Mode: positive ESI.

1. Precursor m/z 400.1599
- s (over 50%): 365.123 [C18H21O8+ (H2O + NH3 lost)] 383.131 347.112 [C18H19O7+ (2 H2O + NH3 lost)] 319.118 [C17H19O6+ (CH7NO3 lost)]
- m (15 to 50%): 337.128 [C17H21O7+ (CH5NO2 lost)] 347.149 365.161 305.102 [C16H17O6+ (C2H9NO3 lost)] 273.112 [C16H17O4+] 301.107 [C17H17O5+ (CH9NO4 lost)] 259.097 [C15H15O4+] 333.097 [C17H17O7+ (CH9NO2 lost)] 351.109 [C17H19O8+ (CH7NO lost)] 155.070 [C8H11O3+]
Assignment: C18H26NO9+; most likely C18H22O9 as [M+NH4]+. No structure assigned. (p = 0.99). Retention 4.0 min.

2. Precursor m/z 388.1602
- s (over 50%): 353.123 [C17H21O8+ (H2O + NH3 lost)] 307.118 [C16H19O6+ (CH7NO3 lost)] 335.113 [C17H19O7+ (2 H2O + NH3 lost)] 325.128 [C16H21O7+ (CH5NO2 lost)]
- m (15 to 50%): 293.102 [C15H17O6+ (C2H9NO3 lost)] 371.131 388.166 [C17H26NO9+ (precursor)] 275.092 [C15H15O5+] 289.107 [C16H17O5+ (CH9NO4 lost)] 321.097 [C16H17O7+ (CH9NO2 lost)] 247.097 [C14H15O4+] 261.112 [C15H17O4+] 86.097 339.108 [C16H19O8+ (CH7NO lost)]
Assignment: The ion is C17H26NO9+. Class: Prenol lipids. (p = 1.00). Retention 4.0 min.

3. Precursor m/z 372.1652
- s (over 50%): 117.055 [C5H9O3+]
- m (15 to 50%): 337.129 [C17H21O7+ (H2O + NH3 lost)] 319.118 [C17H19O6+ (2 H2O + NH3 lost)] 89.060 [C4H9O2+] 355.139 [C17H23O8+ (NH3 lost)] 291.123 [C16H19O5+ (CH7NO3 lost)] 133.086 [C6H13O3+] 309.133 [C16H21O6+ (CH5NO2 lost)] 277.107 [C15H17O5+ (C2H9NO3 lost)] 273.113 [C16H17O4+ (CH9NO4 lost)]
- w (up to 15%): 231.102 [C14H15O3+] 259.097 [C15H15O4+] 305.103 [C16H17O6+ (CH9NO2 lost)] 163.075 [C10H11O2+]
Assignment: The ion is C17H26NO8+. (p = 0.95). Retention 4.1 min.

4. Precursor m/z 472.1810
- s (over 50%): 437.147 [C21H25O10+ (H2O + NH3 lost)] 419.131 391.140 [C20H23O8+ (CH7NO3 lost)]
- m (15 to 50%): 377.122 373.127 313.107 [C18H17O5+] 359.113 [C19H19O7+] 405.118 [C20H21O9+ (CH9NO2 lost)] 331.118 [C18H19O6+] 409.155 455.159 285.112 341.102 [C19H17O6+] 387.105
Assignment: The ion is C21H30NO11+. (p = 1.00). Retention 4.1 min.

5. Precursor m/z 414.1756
- s (over 50%): 379.139 [C19H23O8+ (H2O + NH3 lost)] 361.128 [C19H21O7+ (2 H2O + NH3 lost)] 333.133 [C18H21O6+ (CH7NO3 lost)] 397.150 [C19H25O9+ (NH3 lost)]
- m (15 to 50%): 414.176 [C19H28NO9+ (precursor)] 315.122 [C18H19O5+ (CH9NO4 lost)] 351.144 [C18H23O7+ (CH5NO2 lost)] 319.118 [C17H19O6+ (C2H9NO3 lost)] 273.112 [C16H17O4+] 379.101 301.107 [C17H17O5+] 127.039 [C6H7O3+] 347.113 [C18H19O7+ (CH9NO2 lost)] 287.128 [C17H19O4+]
Assignment: C19H28NO9+; most likely C19H24O9 as [M+NH4]+. No structure assigned. (p = 0.93). Retention 4.1 min.

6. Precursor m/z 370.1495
- s (over 50%): 335.113 [C17H19O7+ (H2O + NH3 lost)] 335.150 353.124 [C17H21O8+ (NH3 lost)] 307.118 [C16H19O6+ (CH5NO2 lost)] 317.139
- m (15 to 50%): 289.107 [C16H17O5+ (CH7NO3 lost)] 353.161 338.127 352.140 [C17H22NO7+ (H2O lost)] 317.102 [C17H17O6+ (2 H2O + NH3 lost)] 370.150 [C17H24NO8+ (precursor)] 289.143 292.119 [C15H18NO5+ (C2H6O3 lost)] 261.113 [C15H17O4+]
Assignment: The ion is C17H24NO8+. (p = 0.99). Retention 4.1 min.

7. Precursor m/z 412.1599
- s (over 50%): 377.124 [C19H21O8+ (H2O + NH3 lost)] 197.044 [C9H9O5+] 395.130 167.070 [C9H11O3+] 127.039 [C6H7O3+] 377.160 349.129 [C18H21O7+ (CH5NO2 lost)] 359.150 331.118 [C18H19O6+ (CH7NO3 lost)] 359.112
- m (15 to 50%): 380.133 394.146 169.050 [C8H9O4+] 412.156
Assignment: The ion is C19H26NO9+. (p = 0.98). Retention 4.1 min.

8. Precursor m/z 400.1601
- s (over 50%): 365.123 [C18H21O8+ (H2O + NH3 lost)] 383.131 319.118 [C17H19O6+ (CH7NO3 lost)] 347.112 [C18H19O7+ (2 H2O + NH3 lost)] 337.128 [C17H21O7+ (CH5NO2 lost)]
- m (15 to 50%): 365.161 347.150 305.102 [C16H17O6+ (C2H9NO3 lost)] 351.106 259.096 301.107 [C17H17O5+ (CH9NO4 lost)] 273.112 [C16H17O4+] 287.092 [C16H15O5+] 319.154
Assignment: C18H26NO9+; most likely C18H22O9 as [M+NH4]+. No structure assigned. (p = 0.96). Retention 4.1 min.

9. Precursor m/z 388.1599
- s (over 50%): 353.123 [C17H21O8+ (H2O + NH3 lost)] 307.118 [C16H19O6+ (CH7NO3 lost)] 335.112 [C17H19O7+ (2 H2O + NH3 lost)] 325.129 [C16H21O7+ (CH5NO2 lost)] 293.102 [C15H17O6+ (C2H9NO3 lost)]
- m (15 to 50%): 275.092 [C15H15O5+] 371.132 388.164 [C17H26NO9+ (precursor)] 321.097 [C16H17O7+ (CH9NO2 lost)] 335.149 289.108 [C16H17O5+ (CH9NO4 lost)] 261.113 [C15H17O4+] 339.108 [C16H19O8+ (CH7NO lost)] 353.160
Assignment: C17H26NO9+; most likely C17H22O9 as [M+NH4]+. No structure assigned. Class: Prenol lipids. (p = 0.96). Retention 4.2 min.

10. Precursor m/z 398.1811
- s (over 50%): 363.145 [C19H23O7+ (H2O + NH3 lost)] 381.157 [C19H25O8+ (NH3 lost)] 398.182 [C19H28NO8+ (precursor)] 345.134 [C19H21O6+ (2 H2O + NH3 lost)] 317.139 [C18H21O5+ (CH7NO3 lost)] 363.107 381.118
- m (15 to 50%): 155.034 [C7H7O4+] 181.049 [C9H9O4+] 299.128 [C18H19O4+ (CH9NO4 lost)] 335.113 [C17H19O7+ (C2H9NO lost)] 335.150 [C18H23O6+ (CH5NO2 lost)] 139.039 [C7H7O3+] 320.114 [C16H18NO6+ (C3H10O2 lost)]
Assignment: The ion is C19H28NO8+. (p = 1.00). Retention 4.2 min.

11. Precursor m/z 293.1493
- s (over 50%): 163.086 [C9H11N2O+] 293.150 [C15H21N2O4+ (precursor)]
- m (15 to 50%): 261.123 [C14H17N2O3+ (CH4O lost)] 103.039 [C4H7O3+]
- w (up to 15%): 275.139 248.128 [C14H18NO3+ (CH3NO lost)] 188.107 [C12H14NO+] 216.102 [C13H14NO2+ (C2H7NO2 lost)] 276.123 233.130 220.133 [C13H18NO2+ (C2H3NO2 lost)] 234.112 [C13H16NO3+ (C2H5NO lost)] 124.076 [C7H10NO+] 113.024 [C5H5O3+]
Assignment: C15H21N2O4+; most likely C15H20N2O4 as [M+H]+. No structure assigned. (p = 0.85). Retention 4.2 min.
Ranked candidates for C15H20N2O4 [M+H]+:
  Epiderstatin, CC1CC(C)C(O)=NC1=CC(=O)CC1CC(=O)N=C(O)C1 16%
  CC1(C)CC(=O)C(C(=N)CC2CC(=O)NC(=O)C2)=C(O)C1 5%
  other 79%

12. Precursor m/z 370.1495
- s (over 50%): 335.113 [C17H19O7+ (H2O + NH3 lost)] 335.150 353.125 [C17H21O8+ (NH3 lost)] 307.118 [C16H19O6+ (CH5NO2 lost)] 317.139 289.107 [C16H17O5+ (CH7NO3 lost)] 353.161
- m (15 to 50%): 289.144 338.124 [C16H20NO7+ (CH4O lost)] 292.119 [C15H18NO5+ (C2H6O3 lost)] 317.102 [C17H17O6+ (2 H2O + NH3 lost)] 352.138 320.114 [C16H18NO6+ (CH6O2 lost)] 370.150 [C17H24NO8+ (precursor)]
Assignment: The ion is C17H24NO8+. (p = 0.99). Retention 4.2 min.

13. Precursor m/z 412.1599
- s (over 50%): 377.124 [C19H21O8+ (H2O + NH3 lost)] 395.128 377.160 359.150 331.117 [C18H19O6+ (CH7NO3 lost)] 155.070 [C8H11O3+] 349.129 [C18H21O7+ (CH5NO2 lost)]
- m (15 to 50%): 359.112 395.175 394.145 331.154 313.144 380.132 141.055 [C7H9O3+]
Assignment: The ion is C19H26NO9+. (p = 0.94). Retention 4.2 min.

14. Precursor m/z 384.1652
- s (over 50%): 349.129 [C18H21O7+ (H2O + NH3 lost)] 367.139 [C18H23O8+ (NH3 lost)]
- m (15 to 50%): 303.123 [C17H19O5+ (CH7NO3 lost)] 321.135 [C17H21O6+ (CH5NO2 lost)] 331.118 [C18H19O6+ (2 H2O + NH3 lost)] 384.165 [C18H26NO8+ (precursor)] 331.155 289.108 [C16H17O5+ (C2H9NO3 lost)] 285.113 [C17H17O4+ (CH9NO4 lost)] 349.166 243.102 [C15H15O3+] 261.113 [C15H17O4+] 352.139 [C17H22NO7+ (CH4O lost)] 275.128 [C16H19O4+]
Assignment: The ion is C18H26NO8+. (p = 1.00). Retention 4.2 min.

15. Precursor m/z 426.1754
- s (over 50%): 391.140 [C20H23O8+ (H2O + NH3 lost)] 409.151 [C20H25O9+ (NH3 lost)] 373.127 345.134 [C19H21O6+ (CH7NO3 lost)]
- m (15 to 50%): 103.039 [C4H7O3+] 363.145 [C19H23O7+ (CH5NO2 lost)] 313.107 [C18H17O5+] 327.123 [C19H19O5+ (CH9NO4 lost)] 377.128 331.118 [C18H19O6+ (C2H9NO3 lost)] 426.173 [C20H28NO9+ (precursor)] 285.112 [C17H17O4+] 299.128 [C18H19O4+] 359.113 [C19H19O7+ (CH9NO2 lost)]
Assignment: C20H28NO9+; most likely C20H24O9 as [M+NH4]+. No structure assigned. (p = 0.92). Retention 4.2 min.

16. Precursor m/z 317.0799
- s (over 50%): 200.038 [C8H10NO3S+] 140.016 [C6H6NOS+]
- m (15 to 50%): 257.059 [C10H13N2O4S+ (C2H4O2 lost)] 172.043 [C7H10NO2S+] 228.032 [C9H10NO4S+ (C3H7NO2 lost)] 112.022 [C5H6NS+]
- w (up to 15%): 285.054 [C11H13N2O5S+ (CH4O lost)] 225.033 [C9H9N2O3S+ (C3H8O3 lost)] 197.038 [C8H9N2O2S+] 93.070 [C7H9+] 317.079 [C12H17N2O6S+ (precursor)] 81.070 285.087 107.086
Assignment: C12H17N2O6S+; most likely C12H16N2O6S as [M+H]+. No structure assigned. Class: Carboxylic acids and derivatives. (p = 0.97). Retention 4.2 min.
Ranked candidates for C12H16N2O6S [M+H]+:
  COC(=O)CNC(=O)C1CSC2(C(=O)OC)CCC(=O)N12 (in silico) 11%
  other 89%

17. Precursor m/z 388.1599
- s (over 50%): 176.092 [C7H14NO4+] 353.123 [C17H21O8+ (H2O + NH3 lost)] 86.097 307.118 [C16H19O6+ (CH7NO3 lost)] 325.129 [C16H21O7+ (CH5NO2 lost)] 335.113 [C17H19O7+ (2 H2O + NH3 lost)] 185.165 293.103 [C15H17O6+ (C2H9NO3 lost)]
- m (15 to 50%): 371.130 321.097 [C16H17O7+ (CH9NO2 lost)] 275.092 [C15H15O5+] 247.096 [C14H15O4+] 144.066 335.149
Assignment: The ion is C17H26NO9+. (p = 1.00). Retention 4.3 min.

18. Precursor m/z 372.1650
- s (over 50%): 337.129 [C17H21O7+ (H2O + NH3 lost)] 355.139 [C17H23O8+ (NH3 lost)] 291.123 [C16H19O5+ (CH7NO3 lost)] 319.118 [C17H19O6+ (2 H2O + NH3 lost)]
- m (15 to 50%): 309.134 [C16H21O6+ (CH5NO2 lost)] 273.113 [C16H17O4+ (CH9NO4 lost)] 277.108 [C15H17O5+ (C2H9NO3 lost)] 259.097 [C15H15O4+] 231.101 [C14H15O3+] 323.114 [C16H19O7+ (CH7NO lost)] 305.103 [C16H17O6+ (CH9NO2 lost)] 203.107 [C13H15O2+] 245.117 [C15H17O3+] 295.118 [C15H19O6+ (C2H7NO2 lost)]
Assignment: C17H26NO8+; most likely C17H22O8 as [M+NH4]+. No structure assigned. (p = 0.91). Retention 4.3 min.

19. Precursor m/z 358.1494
- s (over 50%): 323.113 [C16H19O7+ (H2O + NH3 lost)] 341.124 [C16H21O8+ (NH3 lost)] 323.149 277.108 [C15H17O5+ (CH7NO3 lost)] 295.118 [C15H19O6+ (CH5NO2 lost)]
- m (15 to 50%): 305.138 263.092 [C14H15O5+ (C2H9NO3 lost)] 305.102 [C16H17O6+ (2 H2O + NH3 lost)] 277.144 231.101 [C14H15O3+] 309.098 [C15H17O7+ (CH7NO lost)] 217.086 [C13H13O3+] 235.096 245.081 [C14H13O4+]
Assignment: The ion is C16H24NO8+. (p = 1.00). Retention 4.3 min.

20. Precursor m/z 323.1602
- s (over 50%): 323.160 [C16H23N2O5+ (precursor)] 176.092 [C7H14NO4+] 120.081 [C8H10N+]
- m (15 to 50%): 291.134 [C15H19N2O4+ (CH4O lost)] 144.066 [C6H10NO3+] 263.139 [C14H19N2O3+ (C2H4O2 lost)] 305.148 116.071 [C5H10NO2+] 291.096 281.149
- w (up to 15%): 84.045 [C4H6NO+] 246.112 [C14H16NO3+ (C2H7NO2 lost)] 306.134 [C16H20NO5+ (NH3 lost)] 138.091 [C8H12NO+]
Assignment: The ion is C16H23N2O5+. Class: Carboxylic acids and derivatives. (p = 1.00). Retention 4.3 min.

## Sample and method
Source given for the study: environmental samples
Mass spectrometer: Q Exactive
Study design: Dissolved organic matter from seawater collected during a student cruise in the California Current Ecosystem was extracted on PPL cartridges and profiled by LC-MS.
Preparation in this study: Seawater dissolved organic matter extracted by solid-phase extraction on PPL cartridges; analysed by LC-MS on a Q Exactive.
Material: seawater dissolved organic matter
Extract: solid-phase extraction, PPL cartridge
Setting: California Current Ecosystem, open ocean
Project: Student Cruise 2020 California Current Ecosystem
Tags: DOM, Ocean, CCE
Accession: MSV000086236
